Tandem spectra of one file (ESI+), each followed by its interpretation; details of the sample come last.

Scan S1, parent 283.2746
strong (>30%): 283.2745 [C17H35N2O+ (precursor)] 254.2480 [C16H32NO+] 240.2323 [C15H30NO+]
medium (5-30%): 214.2170 [C13H28NO+] 173.0962
weak (<5%): 265.1626 191.1068
Annotation: Composition C17H35N2O+; not identified further. Elutes at 538 s.

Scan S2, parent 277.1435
strong (>30%): 277.1446 [C16H21O4+ (precursor)] 259.1337 [C16H19O3+] 245.1172 [C15H17O3+] 231.1383 [C15H19O2+] 217.1223 [C14H17O2+] 217.0872 [C13H13O3+] 203.1070 [C13H15O2+] 199.1123 [C14H15O+] 189.1275 [C13H17O+] 189.0913 [C12H13O2+] 171.1172 [C13H15+] 157.1015 [C12H13+]
medium (5-30%): 259.1701 241.1227 [C16H17O2+] 215.1065 175.1118 [C12H15O+] 175.0758 [C11H11O2+] 173.1327 165.0914 161.0961 [C11H13O+] 159.1174 [C12H15+] 145.1014 [C11H13+]
Annotation: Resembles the [M+H]+ spectrum of Psilostachyin B (C=C1C(=O)OC2C1CCC(C)=C1CCC(=O)OC12C, m/z 263.1278); the precursor differs by +CH2. Formula C16H20O4, [M+H]+. Treat the relationship as a lead only. Elutes at 544 s.

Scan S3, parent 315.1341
strong (>30%): 283.1079 [C16H15N2O3+] 241.0976 [C14H13N2O2+]
medium (5-30%): 297.1856 297.1488 269.1541 255.1378 241.1203 213.1028 [C13H13N2O+] 135.0806 [C9H11O+]
weak (<5%): 237.1285 213.1276 [C15H17O+] 209.1335 [C16H17+] 171.1171 [C13H15+] 107.0862 [C8H11+]
Annotation: C17H19N2O4+; most likely C17H18N2O4 as [M+H]+. No structure assigned. Elutes at 549 s.

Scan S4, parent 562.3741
strong (>30%): 562.3783 [C32H52NO7+ (precursor)] 104.1075 [C5H14NO+]
medium (5-30%): 215.1080 [C14H15O2+] 161.0963 [C11H13O+] 159.1173 [C12H15+] 147.0810 [C10H11O+] 145.1013 [C11H13+] 135.0809 [C9H11O+] 133.1017 [C10H13+] 132.1026 [C6H14NO2+] 123.0808 [C8H11O+] 121.1016 [C9H13+] 119.0859 [C9H11+] 109.1016 [C8H13+] 109.0653 [C7H9O+] 107.0860 [C8H11+] 97.0654 [C6H9O+] 95.0861 [C7H11+] 95.0499 [C6H7O+] 93.0705 [C7H9+] 83.0498 [C5H7O+] 81.0706 [C6H9+]
Annotation: Composition C32H52NO7+; not identified further. Elutes at 601 s.

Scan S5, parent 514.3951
strong (>30%): 133.0862 [C6H13O3+] 89.0603 [C4H9O2+]
medium (5-30%): 434.3282 215.2009 [C13H27O2+] 177.1127 [C8H17O4+] 159.1171 [C12H15+] 157.1016 [C12H13+] 147.0808 [C10H11O+] 145.1012 [C11H13+] 133.1008 [C10H13+] 123.0808 [C8H11O+] 121.1016 [C9H13+] 119.0859 [C9H11+] 112.1127 109.0653 [C7H9O+] 107.0861 [C8H11+] 105.0706 [C8H9+] 95.0862 [C7H11+] 95.0497 [C6H7O+] 93.0704 [C7H9+] 85.1018 [C6H13+] 81.0706 [C6H9+]
Annotation: C25H56NO9+; most likely C25H52O9 as [M+NH4]+. No structure assigned. Elutes at 601 s.
Candidates for C25H52O9 [M+NH4]+, with the chance of each: CCCCCCCCCOCCOCCOCCOCCOCCOCCOCCOCCO (0.27); not listed (0.73)

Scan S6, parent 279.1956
strong (>30%): 279.1958 [C17H27O3+ (precursor)] 247.1693 [C16H23O2+] 219.1744 [C15H23O+] 205.1225 [C13H17O2+] 163.1118 [C11H15O+]
medium (5-30%): 261.1849 [C17H25O2+] 229.1588 [C16H21O+] 219.1395 [C14H19O2+] 201.1640 [C15H21+] 193.1223 [C12H17O2+] 191.1069 [C12H15O2+] 187.1483 [C14H19+] 159.1170 [C12H15+] 149.0963 [C10H13O+] 149.0235 145.1013 [C11H13+] 135.1170 [C10H15+] 135.0806 121.1014 [C9H13+] 121.0651 107.0860 [C8H11+] 95.0861 [C7H11+]
Annotation: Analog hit: Methyl jasmonate | CCC=CCC1C(=O)CCC1CC(=O)OC | [M+H]+ | delta +54.0470 | +C4H6. Ion C17H27O3+, neutral C17H26O3. The link is tentative. Elutes at 609 s.

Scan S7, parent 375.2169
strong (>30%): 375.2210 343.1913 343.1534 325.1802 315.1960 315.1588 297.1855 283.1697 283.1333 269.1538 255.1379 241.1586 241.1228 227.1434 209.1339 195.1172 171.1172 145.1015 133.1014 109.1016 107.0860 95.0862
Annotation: Unassigned. Elutes at 610 s.

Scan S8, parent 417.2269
strong (>30%): 417.2303 [C24H33O6+ (precursor)] 385.2010 [C23H29O5+] 367.1917 [C23H27O4+] 339.1961 [C22H27O3+] 175.1119 [C12H15O+] 173.0962 [C12H13O+] 171.1170 [C13H15+] 159.1173 [C12H15+] 157.1010 [C12H13+] 147.1169 [C11H15+] 145.1012 [C11H13+] 135.0807 [C9H11O+] 133.1014 [C10H13+] 121.1014 [C9H13+] 119.0859 [C9H11+] 109.1016 [C8H13+] 107.0861 [C8H11+] 105.0703 [C8H9+] 95.0861 [C7H11+] 95.0496 [C6H7O+] 93.0705 [C7H9+] 81.0705 [C6H9+]
Annotation: Composition C24H33O6+; not identified further. Elutes at 610 s.

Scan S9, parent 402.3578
strong (>30%): 283.2633 [C18H35O2+]
medium (5-30%): 402.3582 [C23H48NO4+ (precursor)] 305.2688 [C17H37O4+] 151.0966 [C6H15O4+] 133.0862 89.0603
Annotation: Tentative composition C23H48NO4+. Elutes at 621 s.

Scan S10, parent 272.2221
strong (>30%): 90.0556 [C3H8NO2+]
medium (5-30%): 255.2329 254.1630 226.1672 216.1116 212.1517 198.1001 121.1017 [C9H13+] 109.1017 [C8H13+] 95.0859 [C7H11+] 81.0706 [C6H9+]
weak (<5%): 149.1320 137.1328 [C10H17+] 123.1177 [C9H15+] 109.0656 [C7H9O+]
Annotation: C15H29NO3, [M+H]+: CCCCCCCCCCCC(=O)NC(C)C(=O)O or an isomer (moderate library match). Could also be N-Dodecanoyl-N-methylglycine. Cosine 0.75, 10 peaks. Elutes at 623 s.

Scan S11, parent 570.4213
strong (>30%): 227.2007 [C14H27O2+]
medium (5-30%): 570.4161 185.1329 [C14H17+] 173.0968 [C12H13O+] 171.1172 [C13H15+] 159.1172 [C12H15+] 157.1017 [C12H13+] 149.0965 [C10H13O+] 147.1175 [C11H15+] 145.1013 [C11H13+] 135.0807 [C9H11O+] 133.1013 [C10H13+] 123.1173 [C9H15+] 123.0808 [C8H11O+] 121.1015 [C9H13+] 119.0858 [C9H11+] 109.1018 [C8H13+] 107.0861 [C8H11+] 95.0864 [C7H11+] 93.0704 [C7H9+] 89.0605 [C4H9O2+] 81.0705 [C6H9+]
Annotation: C28H60NO10+; most likely C28H56O10 as [M+NH4]+. No structure assigned. Elutes at 635 s.
Candidates for C28H56O10 [M+NH4]+, with the chance of each: CCCCCCCCCCCC(=O)OCCOCCOCCOCCOCCOCCOCCOCCO (0.49); not listed (0.51)

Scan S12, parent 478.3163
strong (>30%): 369.2430 [C24H33O3+] 351.2322 [C24H31O2+]
medium (5-30%): 442.3541 429.2721 254.1150 [C13H18O5+•] 199.1123 [C14H15O+] 159.1170 [C12H15+] 157.1013 [C12H13+] 147.1171 [C11H15+] 144.1018 135.1168 [C10H15+] 135.0810 [C9H11O+] 133.1014 [C10H13+] 121.1013 [C9H13+] 119.0859 [C9H11+] 109.1015 [C8H13+] 107.0862 [C8H11+] 105.0704 [C8H9+] 99.0446 [C5H7O2+] 95.0862 [C7H11+] 93.0705 [C7H9+] 81.0706 [C6H9+]
Annotation: Tentative composition C27H44NO6+. Elutes at 640 s.

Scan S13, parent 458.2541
strong (>30%): 426.2269 315.1805 [C16H27O6+] 222.0397 [C10H8NO5+] 177.1281 [C12H17O+] 165.0912 [C10H13O2+] 161.0964 [C11H13O+] 135.0807 [C9H11O+] 133.0861 121.0653 [C8H9O+] 109.1015 [C8H13+] 95.0862 [C7H11+] 89.0603 81.0705 [C6H9+]
medium (5-30%): 458.2488 440.2436 [C26H34NO5+] 409.2397 208.0241 [C9H6NO5+] 133.1015 [C10H13+] 121.1015 [C9H13+] 119.0859 [C9H11+] 107.0858 [C8H11+] 93.0703 [C7H9+]
Annotation: Tentative composition C26H36NO6+. Elutes at 645 s.

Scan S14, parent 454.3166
strong (>30%): 219.1018 [C13H15O3+] 137.1327 [C10H17+] 95.0861 [C7H11+]
medium (5-30%): 405.2656 [C24H37O5+] 387.2543 [C24H35O4+] 373.2383 [C23H33O4+] 343.2270 [C22H31O3+] 319.1893 311.2004 269.1904 267.1220 261.1484 245.1907 [C17H25O+] 233.1168 177.0915 [C11H13O2+] 173.0962 [C12H13O+] 159.1172 [C12H15+] 159.0804 [C11H11O+] 123.1173 [C9H15+] 121.0649 [C8H9O+] 83.0861 [C6H11+] 81.0706 [C6H9+]
Annotation: C25H44NO6+; most likely C25H40O6 as [M+NH4]+. No structure assigned. Elutes at 670 s.

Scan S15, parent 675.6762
strong (>30%): 338.3420 [C22H44NO+] 321.3159 [C22H41O+]
medium (5-30%): 303.3036 163.1484 [C12H19+] 149.1327 [C11H17+] 142.1229 [C8H16NO+] 135.1170 [C10H15+] 128.1075 [C7H14NO+] 125.1333 [C9H17+] 123.1172 [C9H15+] 121.1017 [C9H13+] 114.0919 [C6H12NO+] 111.1172 [C8H15+] 111.0811 [C7H11O+] 109.1018 [C8H13+] 107.0860 [C8H11+] 100.0761 [C5H10NO+] 97.1017 [C7H13+] 97.0654 [C6H9O+] 95.0862 [C7H11+] 83.0862 [C6H11+] 81.0705 [C6H9+]
Annotation: Composition C44H87N2O2+; not identified further. Class: Fatty Acyls. Elutes at 746 s.

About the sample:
Source given for the study: environmental samples
Mass spectrometer: Q Exactive
Preparation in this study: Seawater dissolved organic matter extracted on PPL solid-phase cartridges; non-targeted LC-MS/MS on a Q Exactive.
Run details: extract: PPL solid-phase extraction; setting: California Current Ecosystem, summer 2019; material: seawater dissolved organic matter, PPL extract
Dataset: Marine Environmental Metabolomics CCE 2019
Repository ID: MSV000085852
